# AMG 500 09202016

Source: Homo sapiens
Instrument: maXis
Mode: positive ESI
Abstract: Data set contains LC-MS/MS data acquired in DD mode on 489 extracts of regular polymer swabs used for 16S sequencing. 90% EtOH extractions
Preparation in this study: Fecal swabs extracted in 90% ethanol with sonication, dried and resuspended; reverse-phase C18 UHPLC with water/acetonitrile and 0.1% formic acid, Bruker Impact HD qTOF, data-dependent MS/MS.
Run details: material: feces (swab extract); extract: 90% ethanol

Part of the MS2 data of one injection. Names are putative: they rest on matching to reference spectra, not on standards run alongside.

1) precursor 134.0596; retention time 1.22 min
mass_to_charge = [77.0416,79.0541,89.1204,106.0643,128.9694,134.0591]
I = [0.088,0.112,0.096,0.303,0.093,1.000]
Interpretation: Ion C8H8NO+, likely [M+H]+ of C8H7NO; structure open.
Peak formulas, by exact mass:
79.0541: C6H7+ loss of C2HNO
106.0643: C7H8N+ loss of CO
134.0591: precursor
Chance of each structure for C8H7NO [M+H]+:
2-Oxindole, O=C1Cc2ccccc2N1 0.41
indolin-3-one, O=C1CNc2ccccc21 0.04
not listed 0.55

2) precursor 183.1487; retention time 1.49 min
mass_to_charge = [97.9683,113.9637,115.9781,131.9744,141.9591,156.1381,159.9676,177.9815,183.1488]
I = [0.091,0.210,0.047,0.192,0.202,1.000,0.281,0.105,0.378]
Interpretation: Ion C10H19N2O+, likely [M+H]+ of C10H18N2O; structure open.
Peak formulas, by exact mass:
156.1381: C9H18NO+ loss of HCN
183.1488: precursor

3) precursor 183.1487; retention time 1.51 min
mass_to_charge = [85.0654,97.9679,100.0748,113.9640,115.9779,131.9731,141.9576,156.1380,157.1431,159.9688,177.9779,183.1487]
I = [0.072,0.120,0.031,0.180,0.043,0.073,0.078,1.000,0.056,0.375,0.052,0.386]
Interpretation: Ion C10H19N2O+, likely [M+H]+ of C10H18N2O; structure open.
Peak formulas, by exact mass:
85.0654: C5H9O+ loss of C5H10N2
156.1380: C9H18NO+ loss of HCN
183.1487: precursor

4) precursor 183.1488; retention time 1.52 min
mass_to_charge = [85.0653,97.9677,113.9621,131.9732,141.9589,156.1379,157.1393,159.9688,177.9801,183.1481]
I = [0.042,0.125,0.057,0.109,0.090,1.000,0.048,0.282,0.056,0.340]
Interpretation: Ion C10H19N2O+, likely [M+H]+ of C10H18N2O; structure open.
Peak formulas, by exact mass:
85.0653: C5H9O+ loss of C5H10N2
156.1379: C9H18NO+ loss of HCN
183.1481: precursor

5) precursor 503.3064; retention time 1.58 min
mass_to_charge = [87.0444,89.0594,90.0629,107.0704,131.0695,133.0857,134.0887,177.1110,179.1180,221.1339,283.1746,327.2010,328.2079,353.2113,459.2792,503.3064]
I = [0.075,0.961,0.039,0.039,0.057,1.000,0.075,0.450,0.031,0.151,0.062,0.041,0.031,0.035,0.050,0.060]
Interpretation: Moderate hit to undecaethylene glycol, C(COCCOCCO)OCCOCCOCCOCCOCCOCCOCCOCCO; C22H46O12 as [M+H]+. The formula is firmer than the structure.
Peak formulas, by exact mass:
87.0444: C4H7O2+
89.0594: C4H9O2+
107.0704: C4H11O3+
131.0695: C6H11O3+
133.0857: C6H13O3+
177.1110: C8H17O4+
283.1746: C12H27O7+
327.2010: C14H31O8+
503.3064: precursor
